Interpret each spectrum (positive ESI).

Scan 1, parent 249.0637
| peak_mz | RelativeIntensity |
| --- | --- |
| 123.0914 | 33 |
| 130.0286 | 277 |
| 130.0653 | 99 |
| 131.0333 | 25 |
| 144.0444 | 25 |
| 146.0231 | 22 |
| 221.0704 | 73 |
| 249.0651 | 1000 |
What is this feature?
Best structure, with high confidence: Tryptanthrin, O=C1c2ccccc2-n2c1nc1ccccc1c2=O (C15H8N2O2, [M+H]+). Class: Diazanaphthalenes. Estimated probability 0.92. Eluted at 484 s.
Peak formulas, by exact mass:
  249.0651 C15H9N2O2+ precursor
  221.0704 C14H9N2O+ (loss of CO)
  144.0444 C9H6NO+ (loss of C6H3NO)
Candidates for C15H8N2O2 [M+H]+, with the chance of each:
  Tryptanthrin, O=C1c2ccccc2-n2c1nc1ccccc1c2=O: 0.92
  not listed: 0.08

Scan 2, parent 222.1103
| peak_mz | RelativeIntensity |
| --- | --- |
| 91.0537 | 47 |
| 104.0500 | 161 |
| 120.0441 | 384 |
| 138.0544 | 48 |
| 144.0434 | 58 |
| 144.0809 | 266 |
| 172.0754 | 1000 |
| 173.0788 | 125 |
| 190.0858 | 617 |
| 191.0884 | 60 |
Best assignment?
C12H16NO3+; most likely C12H15NO3 as [M+H]+. No structure assigned. Estimated probability 0.93. Eluted at 448 s.
Peak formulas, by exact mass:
  190.0858 C11H12NO2+ (loss of CH4O)
  172.0754 C11H10NO+ (loss of CH6O2)
  144.0809 C10H10N+ (loss of C2H6O3)
  144.0434 C9H6NO+ (loss of C3H10O2)
  138.0544 C7H8NO2+ (loss of C5H8O)
  120.0441 C7H6NO+ (loss of C5H10O2)
  104.0500 C7H6N+ (loss of C5H10O3)
  91.0537 C7H7+ (loss of C5H9NO3)

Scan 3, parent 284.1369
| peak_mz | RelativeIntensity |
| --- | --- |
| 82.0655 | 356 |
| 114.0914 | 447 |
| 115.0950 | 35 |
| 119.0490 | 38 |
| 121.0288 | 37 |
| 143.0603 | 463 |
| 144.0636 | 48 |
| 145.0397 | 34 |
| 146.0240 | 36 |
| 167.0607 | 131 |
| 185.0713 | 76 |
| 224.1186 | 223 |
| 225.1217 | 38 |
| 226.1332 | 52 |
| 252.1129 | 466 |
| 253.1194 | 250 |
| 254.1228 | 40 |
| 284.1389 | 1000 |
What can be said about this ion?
Best ion formula, uncertain: C16H18N3O2+. Estimated probability 0.66. Eluted at 484 s.
Peak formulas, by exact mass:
  284.1389 C16H18N3O2+ precursor
  253.1194 C15H15N3O+•
  252.1129 C15H14N3O+ (loss of CH4O)
  226.1332 C14H16N3+ (loss of C2H2O2)
  224.1186 C14H14N3+ (loss of C2H4O2)
  185.0713 C11H9N2O+ (loss of C5H9NO)
  167.0607 C11H7N2+ (loss of C5H11NO2)
  145.0397 C8H5N2O+ (loss of C8H13NO)
  143.0603 C9H7N2+ (loss of C7H11NO2)
  121.0288 C7H5O2+ (loss of C9H13N3)
  119.0490 C8H7O+ (loss of C8H11N3O)
  114.0914 C6H12NO+ (loss of C10H6N2O)
  82.0655 C5H8N+

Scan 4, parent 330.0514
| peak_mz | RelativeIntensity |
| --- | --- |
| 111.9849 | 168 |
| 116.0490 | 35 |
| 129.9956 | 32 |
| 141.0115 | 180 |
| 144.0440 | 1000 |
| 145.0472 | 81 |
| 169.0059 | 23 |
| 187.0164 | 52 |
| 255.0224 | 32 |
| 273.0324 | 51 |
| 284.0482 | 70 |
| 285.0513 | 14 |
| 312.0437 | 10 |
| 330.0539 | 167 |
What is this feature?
The ion is C15H12N3O4S+. Estimated probability 1.00. Eluted at 441 s.
Peak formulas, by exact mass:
  330.0539 C15H12N3O4S+ precursor
  284.0482 C14H10N3O2S+ (loss of CH2O2)
  273.0324 C13H9N2O3S+ (loss of C2H3NO)
  187.0164 C6H7N2O3S+ (loss of C9H5NO)
  144.0440 C9H6NO+ (loss of C6H6N2O3S)
  141.0115 C5H5N2OS+ (loss of C10H7NO3)
  111.9849 C4H2NOS+

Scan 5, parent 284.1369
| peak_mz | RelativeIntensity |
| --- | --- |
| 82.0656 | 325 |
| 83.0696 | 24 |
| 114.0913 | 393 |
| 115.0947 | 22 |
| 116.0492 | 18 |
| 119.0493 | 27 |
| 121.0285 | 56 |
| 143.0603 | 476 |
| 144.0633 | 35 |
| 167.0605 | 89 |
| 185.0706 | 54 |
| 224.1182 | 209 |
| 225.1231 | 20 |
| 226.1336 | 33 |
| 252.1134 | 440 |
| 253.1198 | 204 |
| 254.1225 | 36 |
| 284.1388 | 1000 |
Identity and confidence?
Best ion formula, uncertain: C16H18N3O2+. Estimated probability 0.66. Eluted at 485 s.
Peak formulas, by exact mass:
  284.1388 C16H18N3O2+ precursor
  253.1198 C15H15N3O+•
  252.1134 C15H14N3O+ (loss of CH4O)
  226.1336 C14H16N3+ (loss of C2H2O2)
  224.1182 C14H14N3+ (loss of C2H4O2)
  185.0706 C11H9N2O+ (loss of C5H9NO)
  167.0605 C11H7N2+ (loss of C5H11NO2)
  143.0603 C9H7N2+ (loss of C7H11NO2)
  121.0285 C7H5O2+ (loss of C9H13N3)
  119.0493 C8H7O+ (loss of C8H11N3O)
  114.0913 C6H12NO+ (loss of C10H6N2O)
  82.0656 C5H8N+

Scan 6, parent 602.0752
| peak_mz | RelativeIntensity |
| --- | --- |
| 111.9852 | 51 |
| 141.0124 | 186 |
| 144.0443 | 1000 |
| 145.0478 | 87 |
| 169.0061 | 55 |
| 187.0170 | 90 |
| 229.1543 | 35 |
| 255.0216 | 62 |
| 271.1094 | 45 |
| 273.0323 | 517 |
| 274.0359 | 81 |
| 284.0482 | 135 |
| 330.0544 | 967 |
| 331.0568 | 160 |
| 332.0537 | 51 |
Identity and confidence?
Unassigned. Eluted at 435 s.

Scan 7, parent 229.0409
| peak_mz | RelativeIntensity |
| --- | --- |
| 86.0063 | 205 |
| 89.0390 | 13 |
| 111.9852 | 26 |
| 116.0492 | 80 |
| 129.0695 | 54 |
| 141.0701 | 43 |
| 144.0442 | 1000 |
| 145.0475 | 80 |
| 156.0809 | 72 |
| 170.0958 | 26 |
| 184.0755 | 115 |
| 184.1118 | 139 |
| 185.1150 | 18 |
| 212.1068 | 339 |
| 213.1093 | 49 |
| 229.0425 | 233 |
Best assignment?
C12H9N2OS+; most likely C12H8N2OS as [M+H]+. No structure assigned. Class: Indoles and derivatives. Estimated probability 0.95. Eluted at 476 s.
Peak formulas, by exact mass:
  229.0425 C12H9N2OS+ precursor
  144.0442 C9H6NO+ (loss of C3H3NS)
  141.0701 C11H9+ (loss of CN2OS)
  129.0695 C10H9+ (loss of C2N2OS)
  116.0492 C8H6N+ (loss of C4H3NOS)
  86.0063 C3H4NS+ (loss of C9H5NO)
Candidates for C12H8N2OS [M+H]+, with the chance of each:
  Indothiazinone, O=C(c1nccs1)c1c[nH]c2ccccc12: 0.30
  O=C(c1cncs1)c1c[nH]c2ccccc12 (in silico): 0.06
  not listed: 0.64

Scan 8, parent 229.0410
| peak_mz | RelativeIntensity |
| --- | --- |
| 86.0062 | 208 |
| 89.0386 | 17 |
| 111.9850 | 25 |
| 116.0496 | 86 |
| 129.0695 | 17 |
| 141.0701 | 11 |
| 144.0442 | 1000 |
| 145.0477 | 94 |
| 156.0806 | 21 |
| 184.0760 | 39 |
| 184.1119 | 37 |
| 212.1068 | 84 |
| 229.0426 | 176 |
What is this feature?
C12H9N2OS+; most likely C12H8N2OS as [M+H]+. No structure assigned. Estimated probability 0.99. Eluted at 480 s.
Peak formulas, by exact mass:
  229.0426 C12H9N2OS+ precursor
  144.0442 C9H6NO+ (loss of C3H3NS)
  116.0496 C8H6N+ (loss of C4H3NOS)
  86.0062 C3H4NS+ (loss of C9H5NO)
Candidates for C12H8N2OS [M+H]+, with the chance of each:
  Indothiazinone, O=C(c1nccs1)c1c[nH]c2ccccc12: 0.30
  O=C(c1cncs1)c1c[nH]c2ccccc12 (in silico): 0.06
  not listed: 0.64

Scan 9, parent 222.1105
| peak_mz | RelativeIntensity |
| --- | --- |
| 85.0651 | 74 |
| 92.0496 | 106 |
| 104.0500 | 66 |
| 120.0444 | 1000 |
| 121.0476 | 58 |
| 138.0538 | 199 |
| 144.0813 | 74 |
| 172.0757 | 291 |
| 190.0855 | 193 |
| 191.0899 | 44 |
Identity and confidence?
C12H16NO3+; most likely C12H15NO3 as [M+H]+. No structure assigned. Estimated probability 0.92. Eluted at 451 s.
Peak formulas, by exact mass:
  190.0855 C11H12NO2+ (loss of CH4O)
  172.0757 C11H10NO+ (loss of CH6O2)
  144.0813 C10H10N+ (loss of C2H6O3)
  138.0538 C7H8NO2+ (loss of C5H8O)
  120.0444 C7H6NO+ (loss of C5H10O2)
  104.0500 C7H6N+ (loss of C5H10O3)
  92.0496 C6H6N+ (loss of C6H10O3)
  85.0651 C5H9O+ (loss of C7H7NO2)

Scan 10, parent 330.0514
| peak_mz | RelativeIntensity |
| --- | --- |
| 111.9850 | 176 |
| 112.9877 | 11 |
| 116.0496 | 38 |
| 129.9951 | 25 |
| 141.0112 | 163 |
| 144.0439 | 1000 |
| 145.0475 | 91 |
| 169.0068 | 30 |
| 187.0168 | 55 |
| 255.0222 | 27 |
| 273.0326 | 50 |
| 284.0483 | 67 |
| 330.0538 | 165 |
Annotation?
The ion is C15H12N3O4S+. Estimated probability 1.00. Eluted at 442 s.
Peak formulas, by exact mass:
  330.0538 C15H12N3O4S+ precursor
  284.0483 C14H10N3O2S+ (loss of CH2O2)
  273.0326 C13H9N2O3S+ (loss of C2H3NO)
  144.0439 C9H6NO+ (loss of C6H6N2O3S)
  141.0112 C5H5N2OS+ (loss of C10H7NO3)
  111.9850 C4H2NOS+

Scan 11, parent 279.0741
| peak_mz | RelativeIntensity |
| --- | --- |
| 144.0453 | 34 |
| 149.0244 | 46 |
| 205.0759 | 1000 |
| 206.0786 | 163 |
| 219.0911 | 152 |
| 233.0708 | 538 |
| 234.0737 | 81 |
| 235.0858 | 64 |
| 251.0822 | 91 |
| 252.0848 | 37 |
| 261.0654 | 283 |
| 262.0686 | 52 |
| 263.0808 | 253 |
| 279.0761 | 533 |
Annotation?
C16H11N2O3+; most likely C16H10N2O3 as [M+H]+. No structure assigned. Estimated probability 0.97. Eluted at 451 s.
Peak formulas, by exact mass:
  279.0761 C16H11N2O3+ precursor
  261.0654 C16H9N2O2+ (loss of H2O)
  251.0822 C15H11N2O2+ (loss of CO)
  235.0858 C15H11N2O+ (loss of CO2)
  233.0708 C15H9N2O+ (loss of CH2O2)
  205.0759 C14H9N2+ (loss of C2H2O3)
Candidates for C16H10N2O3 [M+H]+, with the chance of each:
  1-(furan-3-yl)-9H-pyrido[3,4-b]indole-3-carboxylic acid, O=C(O)c1cc2c([nH]c3ccccc32)c(-c2ccoc2)n1: 0.34
  Dehydroxymethylflazine, O=C(O)c1cc2c([nH]c3ccccc32)c(-c2ccco2)n1: 0.08
  11-oxo-5,10-dihydroindolo[3,2-b]quinoline-9-carboxylic acid, O=C(O)c1cccc2c1[nH]c1c(=O)c3ccccc3[nH]c12: 0.05
  O=C(O)c1ccnc2cc(-c3cc4ccccc4o3)[nH]c12: 0.04
  not listed: 0.49

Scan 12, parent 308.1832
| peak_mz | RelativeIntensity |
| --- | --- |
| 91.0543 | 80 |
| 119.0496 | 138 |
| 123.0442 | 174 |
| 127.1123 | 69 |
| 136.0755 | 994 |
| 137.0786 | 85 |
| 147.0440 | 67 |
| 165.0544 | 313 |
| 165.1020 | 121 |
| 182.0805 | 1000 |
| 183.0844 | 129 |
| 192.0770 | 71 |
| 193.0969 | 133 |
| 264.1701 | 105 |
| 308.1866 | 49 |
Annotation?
Tyr-C8:0, C17H25NO4, [M+H]+, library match (level 2). SMILES CCCCCCCC(=O)NC(Cc1ccc(O)cc1)C(=O)O. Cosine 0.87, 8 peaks. Eluted at 479 s.
Peak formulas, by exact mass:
  308.1866 C17H26NO4+ precursor
  182.0805 C9H12NO3+ (piece *NC(Cc1ccc(O)cc1)C(=O)O)
  165.0544 C9H9O3+ (piece *C(Cc1ccc(O)cc1)C(=O)O)
  147.0440 C9H7O2+ (loss of C8H19NO2)
  136.0755 C8H10NO+ tyrosine immonium
  127.1123 C8H15O+ (piece *C(=O)CCCCCCC)
  123.0442 C7H7O2+ (loss of C10H19NO2)
  119.0496 C8H7O+ (loss of C9H19NO3)
  91.0543 C7H7+ benzyl/tropylium

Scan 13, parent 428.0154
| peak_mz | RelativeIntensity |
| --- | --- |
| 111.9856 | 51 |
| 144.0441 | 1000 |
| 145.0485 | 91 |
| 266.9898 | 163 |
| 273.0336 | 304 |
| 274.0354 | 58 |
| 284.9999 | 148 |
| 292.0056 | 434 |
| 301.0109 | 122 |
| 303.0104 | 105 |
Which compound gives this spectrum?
No annotation. Eluted at 447 s.

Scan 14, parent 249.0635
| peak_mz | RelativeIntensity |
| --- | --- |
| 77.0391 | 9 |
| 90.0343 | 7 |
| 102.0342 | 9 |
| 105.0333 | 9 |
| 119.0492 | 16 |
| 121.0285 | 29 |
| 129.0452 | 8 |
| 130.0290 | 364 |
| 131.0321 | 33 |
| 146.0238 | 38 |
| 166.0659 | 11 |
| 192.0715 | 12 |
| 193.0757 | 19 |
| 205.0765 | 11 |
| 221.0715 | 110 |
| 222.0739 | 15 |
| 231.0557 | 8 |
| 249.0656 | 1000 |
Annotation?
[M+H]+ of Tryptanthrin (C15H8N2O2); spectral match. O=C1c2ccccc2-n2c1nc1ccccc1c2=O. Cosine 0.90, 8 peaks. Eluted at 474 s.
Peak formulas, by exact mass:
  249.0656 C15H9N2O2+ precursor
  221.0715 C14H9N2O+ (loss of CO)
  205.0765 C14H9N2+ (loss of CO2)
  193.0757 C13H9N2+ (loss of C2O2)
  166.0659 C12H8N+ (loss of C3HNO2)
  121.0285 C7H5O2+ (loss of C8H4N2)

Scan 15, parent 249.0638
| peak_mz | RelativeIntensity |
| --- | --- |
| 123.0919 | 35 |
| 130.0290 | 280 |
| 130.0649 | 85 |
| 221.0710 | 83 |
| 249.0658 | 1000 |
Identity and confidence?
Best structure, with high confidence: Tryptanthrin, O=C1c2ccccc2-n2c1nc1ccccc1c2=O (C15H8N2O2, [M+H]+). Class: Diazanaphthalenes. Estimated probability 0.92. Eluted at 486 s.
Peak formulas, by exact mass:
  249.0658 C15H9N2O2+ precursor
  221.0710 C14H9N2O+ (loss of CO)
Candidates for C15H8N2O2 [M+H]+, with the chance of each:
  Tryptanthrin, O=C1c2ccccc2-n2c1nc1ccccc1c2=O: 0.92
  not listed: 0.08

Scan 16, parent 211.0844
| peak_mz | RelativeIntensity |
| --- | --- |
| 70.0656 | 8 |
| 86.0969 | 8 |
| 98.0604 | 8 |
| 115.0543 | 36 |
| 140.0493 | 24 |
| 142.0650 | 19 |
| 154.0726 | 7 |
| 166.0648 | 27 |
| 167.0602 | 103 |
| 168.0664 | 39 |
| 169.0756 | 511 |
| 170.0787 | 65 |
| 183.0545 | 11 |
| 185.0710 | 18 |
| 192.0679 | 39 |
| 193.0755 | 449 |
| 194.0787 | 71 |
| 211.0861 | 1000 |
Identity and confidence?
Best structure, with high confidence: 1-acetyl beta carboline, CC(=O)c1nccc2c1[nH]c1ccccc12 (C13H10N2O, [M+H]+). Estimated probability 0.94. Eluted at 458 s.
Peak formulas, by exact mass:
  211.0861 C13H11N2O+ precursor
  193.0755 C13H9N2+ (loss of H2O)
  169.0756 C11H9N2+ (loss of C2H2O)
  167.0602 C11H7N2+ (loss of C2H4O)
  166.0648 C12H8N+ (loss of CH3NO)
  140.0493 C10H6N+ (loss of C3H5NO)
  115.0543 C9H7+ (loss of C4H4N2O)
Candidates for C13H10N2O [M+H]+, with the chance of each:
  1-acetyl beta carboline, CC(=O)c1nccc2c1[nH]c1ccccc12: 0.94
  not listed: 0.06

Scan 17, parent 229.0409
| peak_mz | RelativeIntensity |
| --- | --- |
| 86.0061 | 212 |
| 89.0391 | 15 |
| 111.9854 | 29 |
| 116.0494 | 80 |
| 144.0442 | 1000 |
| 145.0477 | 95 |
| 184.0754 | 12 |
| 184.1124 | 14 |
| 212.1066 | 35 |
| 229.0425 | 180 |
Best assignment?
C12H9N2OS+; most likely C12H8N2OS as [M+H]+. No structure assigned. Class: Indoles and derivatives. Estimated probability 1.00. Eluted at 481 s.
Peak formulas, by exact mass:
  229.0425 C12H9N2OS+ precursor
  144.0442 C9H6NO+ (loss of C3H3NS)
  116.0494 C8H6N+ (loss of C4H3NOS)
  86.0061 C3H4NS+ (loss of C9H5NO)
Candidates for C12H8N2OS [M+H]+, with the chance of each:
  Indothiazinone, O=C(c1nccs1)c1c[nH]c2ccccc12: 0.30
  O=C(c1cncs1)c1c[nH]c2ccccc12 (in silico): 0.06
  not listed: 0.64

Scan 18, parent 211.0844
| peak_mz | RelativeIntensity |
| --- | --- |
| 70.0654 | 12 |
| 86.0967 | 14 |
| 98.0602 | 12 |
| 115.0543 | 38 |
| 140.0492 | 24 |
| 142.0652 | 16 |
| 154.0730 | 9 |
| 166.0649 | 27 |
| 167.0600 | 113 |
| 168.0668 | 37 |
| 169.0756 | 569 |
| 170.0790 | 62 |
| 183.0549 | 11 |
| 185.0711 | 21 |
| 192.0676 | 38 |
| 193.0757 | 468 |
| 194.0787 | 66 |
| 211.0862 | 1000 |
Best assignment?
Best structure, with high confidence: 1-acetyl beta carboline, CC(=O)c1nccc2c1[nH]c1ccccc12 (C13H10N2O, [M+H]+). Class: Harmala alkaloids. Estimated probability 0.94. Eluted at 456 s.
Peak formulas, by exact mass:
  211.0862 C13H11N2O+ precursor
  193.0757 C13H9N2+ (loss of H2O)
  169.0756 C11H9N2+ (loss of C2H2O)
  167.0600 C11H7N2+ (loss of C2H4O)
  166.0649 C12H8N+ (loss of CH3NO)
  140.0492 C10H6N+ (loss of C3H5NO)
  115.0543 C9H7+ (loss of C4H4N2O)
Candidates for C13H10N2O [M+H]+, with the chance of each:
  1-acetyl beta carboline, CC(=O)c1nccc2c1[nH]c1ccccc12: 0.94
  not listed: 0.06

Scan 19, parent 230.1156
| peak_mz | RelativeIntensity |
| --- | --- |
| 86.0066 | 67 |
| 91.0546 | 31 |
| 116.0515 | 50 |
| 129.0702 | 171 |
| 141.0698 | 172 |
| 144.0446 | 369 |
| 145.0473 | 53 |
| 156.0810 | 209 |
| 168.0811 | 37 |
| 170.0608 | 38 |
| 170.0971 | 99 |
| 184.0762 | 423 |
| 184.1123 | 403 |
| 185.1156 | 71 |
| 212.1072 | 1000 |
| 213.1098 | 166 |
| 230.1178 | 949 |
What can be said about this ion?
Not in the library, but it fragments like 2-hydroxy-1-phenyl-5,6,7,8-tetrahydropyrrolizin-3-one (O=C1C(=O)N2CCCC2C1c1ccccc1) offset by +14.0157 = +CH2. Ion C14H16NO2+, neutral C14H15NO2. The scaffold is a hypothesis. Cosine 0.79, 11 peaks. Eluted at 473 s.
Peak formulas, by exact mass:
  230.1178 C14H16NO2+ precursor
  212.1072 C14H14NO+ (loss of H2O)
  184.1123 C13H14N+ (loss of CH2O2)
  184.0762 C12H10NO+ (loss of C2H6O)
  170.0971 C12H12N+ (loss of C2H4O2)
  170.0608 C11H8NO+ (loss of C3H8O)
  168.0811 C12H10N+ (loss of C2H6O2)
  156.0810 C11H10N+ (loss of C3H6O2)
  141.0698 C11H9+ (loss of C3H7NO2)
  129.0702 C10H9+ (loss of C4H7NO2)
  91.0546 C7H7+ (loss of C7H9NO2)

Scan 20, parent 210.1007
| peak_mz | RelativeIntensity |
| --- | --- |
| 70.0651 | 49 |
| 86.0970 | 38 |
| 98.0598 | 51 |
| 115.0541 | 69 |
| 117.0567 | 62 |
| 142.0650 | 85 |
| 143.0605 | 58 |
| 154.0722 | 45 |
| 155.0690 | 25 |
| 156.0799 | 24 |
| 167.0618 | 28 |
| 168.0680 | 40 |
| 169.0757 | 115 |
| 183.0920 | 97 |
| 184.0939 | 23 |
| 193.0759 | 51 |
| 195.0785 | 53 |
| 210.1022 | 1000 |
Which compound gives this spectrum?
The ion is C13H12N3+. Estimated probability 1.00. Eluted at 447 s.
Peak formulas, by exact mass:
  210.1022 C13H12N3+ precursor
  195.0785 C12H9N3+•
  193.0759 C13H9N2+ (loss of NH3)
  183.0920 C12H11N2+ (loss of HCN)
  169.0757 C11H9N2+ (loss of C2H3N)
  168.0680 C11H8N2+•
  156.0799 C11H10N+ (loss of C2H2N2)
  143.0605 C9H7N2+ (loss of C4H5N)
  142.0650 C10H8N+ (loss of C3H4N2)
  117.0567 C8H7N+•
  115.0541 C9H7+ (loss of C4H5N3)

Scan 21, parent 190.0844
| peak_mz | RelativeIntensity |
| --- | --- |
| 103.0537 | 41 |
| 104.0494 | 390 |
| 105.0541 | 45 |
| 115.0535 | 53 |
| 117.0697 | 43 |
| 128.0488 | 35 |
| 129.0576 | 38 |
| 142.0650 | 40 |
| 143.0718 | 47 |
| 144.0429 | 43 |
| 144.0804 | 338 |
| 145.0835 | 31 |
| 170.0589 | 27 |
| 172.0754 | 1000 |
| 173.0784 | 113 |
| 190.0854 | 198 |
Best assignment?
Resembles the [M+H]+ spectrum of 2-hydroxy-1-phenyl-5,6,7,8-tetrahydropyrrolizin-3-one (O=C1C(=O)N2CCCC2C1c1ccccc1, m/z 216.1019); the precursor differs by -C2H2. Likely C11H11NO2, observed as [M+H]+. Probably C2H2 fewer; the site is not known. The link is tentative. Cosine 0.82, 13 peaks. Eluted at 442 s.
Peak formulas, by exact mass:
  190.0854 C11H12NO2+ precursor
  172.0754 C11H10NO+ (loss of H2O)
  144.0804 C10H10N+ (loss of CH2O2)
  142.0650 C10H8N+ (loss of CH4O2)
  128.0488 C9H6N+ (loss of C2H6O2)
  115.0535 C9H7+ (loss of C2H5NO2)
  104.0494 C7H6N+ (loss of C4H6O2)
  103.0537 C8H7+ (loss of C3H5NO2)

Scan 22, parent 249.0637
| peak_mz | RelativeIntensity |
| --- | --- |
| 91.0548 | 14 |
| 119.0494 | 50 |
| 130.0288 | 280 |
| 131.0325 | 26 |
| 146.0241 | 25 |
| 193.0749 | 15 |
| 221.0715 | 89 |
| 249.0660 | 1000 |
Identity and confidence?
Best structure, with high confidence: Tryptanthrin, O=C1c2ccccc2-n2c1nc1ccccc1c2=O (C15H8N2O2, [M+H]+). Estimated probability 0.94. Eluted at 473 s.
Peak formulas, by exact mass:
  249.0660 C15H9N2O2+ precursor
  221.0715 C14H9N2O+ (loss of CO)
  193.0749 C13H9N2+ (loss of C2O2)
Candidates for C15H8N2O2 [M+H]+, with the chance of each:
  Tryptanthrin, O=C1c2ccccc2-n2c1nc1ccccc1c2=O: 0.94
  not listed: 0.06

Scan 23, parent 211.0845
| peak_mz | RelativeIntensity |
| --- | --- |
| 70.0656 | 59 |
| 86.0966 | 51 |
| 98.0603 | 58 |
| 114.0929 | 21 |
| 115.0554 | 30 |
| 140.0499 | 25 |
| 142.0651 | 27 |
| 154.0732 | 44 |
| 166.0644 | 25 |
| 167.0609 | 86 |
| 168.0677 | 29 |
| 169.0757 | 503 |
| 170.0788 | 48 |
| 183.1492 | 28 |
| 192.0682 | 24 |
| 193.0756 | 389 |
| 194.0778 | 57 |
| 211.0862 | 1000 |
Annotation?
Tentative: 1-acetyl beta carboline (C13H10N2O, [M+H]+), CC(=O)c1nccc2c1[nH]c1ccccc12, or a close isomer. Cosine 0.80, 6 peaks. Eluted at 453 s.
Peak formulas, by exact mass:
  211.0862 C13H11N2O+ precursor
  193.0756 C13H9N2+ (loss of H2O)
  169.0757 C11H9N2+ (loss of C2H2O)
  167.0609 C11H7N2+ (loss of C2H4O)
  166.0644 C12H8N+ (loss of CH3NO)

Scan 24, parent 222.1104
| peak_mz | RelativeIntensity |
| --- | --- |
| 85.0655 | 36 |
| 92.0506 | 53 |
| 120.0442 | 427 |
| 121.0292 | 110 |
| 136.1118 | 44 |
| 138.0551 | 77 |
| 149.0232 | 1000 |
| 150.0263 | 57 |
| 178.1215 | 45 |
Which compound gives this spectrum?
C12H16NO3+; most likely C12H15NO3 as [M+H]+. No structure assigned. Estimated probability 0.98. Eluted at 465 s.
Peak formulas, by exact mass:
  178.1215 C11H16NO+ (loss of CO2)
  149.0232 C8H5O3+ (loss of C4H11N)
  138.0551 C7H8NO2+ (loss of C5H8O)
  136.1118 C9H14N+ (loss of C3H2O3)
  121.0292 C7H5O2+ (loss of C5H11NO)
  120.0442 C7H6NO+ (loss of C5H10O2)

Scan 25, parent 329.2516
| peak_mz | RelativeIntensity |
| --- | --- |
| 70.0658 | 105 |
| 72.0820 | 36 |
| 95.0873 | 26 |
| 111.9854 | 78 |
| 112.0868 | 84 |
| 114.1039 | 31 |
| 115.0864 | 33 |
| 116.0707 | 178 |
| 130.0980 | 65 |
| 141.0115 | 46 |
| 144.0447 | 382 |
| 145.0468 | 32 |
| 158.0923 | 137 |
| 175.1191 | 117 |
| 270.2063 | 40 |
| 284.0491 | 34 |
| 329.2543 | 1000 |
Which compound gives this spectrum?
C16H33N4O3+; most likely C16H32N4O3 as [M+H]+. No structure assigned. Estimated probability 0.98. Eluted at 452 s.
Peak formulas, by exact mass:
  329.2543 C16H33N4O3+ precursor
  270.2063 C15H28NO3+ (loss of CH5N3)
  175.1191 C6H15N4O2+ (loss of C10H18O)
  158.0923 C6H12N3O2+ (loss of C10H21NO)
  144.0447 C9H6NO+ (loss of C7H27N3O2)
  130.0980 C5H12N3O+ (loss of C11H21NO2)
  116.0707 C5H10NO2+
  115.0864 C5H11N2O+
  112.0868 C5H10N3+
  70.0658 C4H8N+
Candidates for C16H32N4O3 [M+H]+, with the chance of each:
  C10:0 N-Acyl Arginine, CCCCCCCCCC(=O)NC(CCCNC(=N)N)C(=O)O (in silico): 0.13
  not listed: 0.87

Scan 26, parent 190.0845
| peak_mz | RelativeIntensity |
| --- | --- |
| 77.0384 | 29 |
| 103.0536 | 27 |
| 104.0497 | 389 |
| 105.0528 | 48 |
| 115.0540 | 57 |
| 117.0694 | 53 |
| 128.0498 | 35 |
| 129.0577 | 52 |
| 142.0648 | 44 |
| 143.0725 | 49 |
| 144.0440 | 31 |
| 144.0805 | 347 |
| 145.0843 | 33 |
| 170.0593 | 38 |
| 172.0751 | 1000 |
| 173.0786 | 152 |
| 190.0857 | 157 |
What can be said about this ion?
Level 3: related to the [M+H]+ ion of 2-hydroxy-1-phenyl-5,6,7,8-tetrahydropyrrolizin-3-one, O=C1C(=O)N2CCCC2C1c1ccccc1, with -C2H2 (-26.0157 Da). That gives C11H11NO2 ([M+H]+). Reads as C2H2 fewer. The formula is firmer than the structure. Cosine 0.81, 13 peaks. Eluted at 444 s.
Peak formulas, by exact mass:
  190.0857 C11H12NO2+ precursor
  172.0751 C11H10NO+ (loss of H2O)
  144.0805 C10H10N+ (loss of CH2O2)
  144.0440 C9H6NO+ (loss of C2H6O)
  142.0648 C10H8N+ (loss of CH4O2)
  128.0498 C9H6N+ (loss of C2H6O2)
  115.0540 C9H7+ (loss of C2H5NO2)
  104.0497 C7H6N+ (loss of C4H6O2)
  103.0536 C8H7+ (loss of C3H5NO2)
  77.0384 C6H5+ (loss of C5H7NO2)

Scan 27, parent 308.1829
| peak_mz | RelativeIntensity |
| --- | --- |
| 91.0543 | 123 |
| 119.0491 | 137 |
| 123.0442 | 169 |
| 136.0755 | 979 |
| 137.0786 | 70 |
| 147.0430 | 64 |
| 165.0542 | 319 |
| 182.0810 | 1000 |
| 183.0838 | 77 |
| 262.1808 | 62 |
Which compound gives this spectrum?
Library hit: Tyr-C8:0; C17H25NO4; [M+H]+; CCCCCCCC(=O)NC(Cc1ccc(O)cc1)C(=O)O. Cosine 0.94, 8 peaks. Eluted at 476 s.
Peak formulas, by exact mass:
  262.1808 C16H24NO2+ (loss of CH2O2)
  182.0810 C9H12NO3+ (piece *NC(Cc1ccc(O)cc1)C(=O)O)
  165.0542 C9H9O3+ (piece *C(Cc1ccc(O)cc1)C(=O)O)
  147.0430 C9H7O2+ (loss of C8H19NO2)
  136.0755 C8H10NO+ tyrosine immonium
  123.0442 C7H7O2+ (loss of C10H19NO2)
  119.0491 C8H7O+ (loss of C9H19NO3)
  91.0543 C7H7+ benzyl/tropylium

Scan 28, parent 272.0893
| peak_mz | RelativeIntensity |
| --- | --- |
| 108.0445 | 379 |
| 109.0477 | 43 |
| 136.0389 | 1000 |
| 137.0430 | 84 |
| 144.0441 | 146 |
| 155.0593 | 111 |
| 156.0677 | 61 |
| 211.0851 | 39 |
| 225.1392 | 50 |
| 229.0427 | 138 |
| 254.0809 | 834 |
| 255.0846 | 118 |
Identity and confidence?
C15H14NO4+; most likely C15H13NO4 as [M+H]+. No structure assigned. Estimated probability 0.97. Eluted at 493 s.
Peak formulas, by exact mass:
  254.0809 C15H12NO3+ (loss of H2O)
  144.0441 C9H6NO+ (loss of C6H8O3)
  136.0389 C7H6NO2+ (loss of C8H8O2)
  108.0445 C6H6NO+ (loss of C9H8O3)

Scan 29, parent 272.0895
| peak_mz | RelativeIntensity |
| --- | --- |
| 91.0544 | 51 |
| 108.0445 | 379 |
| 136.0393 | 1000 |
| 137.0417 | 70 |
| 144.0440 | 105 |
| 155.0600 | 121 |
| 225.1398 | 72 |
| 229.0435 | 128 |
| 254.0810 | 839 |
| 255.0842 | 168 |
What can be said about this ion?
C15H14NO4+; most likely C15H13NO4 as [M+H]+. No structure assigned. Estimated probability 0.97. Eluted at 492 s.
Peak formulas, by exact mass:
  254.0810 C15H12NO3+ (loss of H2O)
  144.0440 C9H6NO+ (loss of C6H8O3)
  136.0393 C7H6NO2+ (loss of C8H8O2)
  108.0445 C6H6NO+ (loss of C9H8O3)
  91.0544 C7H7+ (loss of C8H7NO4)

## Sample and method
Organism: Burkholderia
Instrument: impact
Sample: time: 48 h; extract: ethyl acetate; medium: LB
Title: Burkholderia trimethoprim LB
Keywords: Burkholderia, Trimethoprim
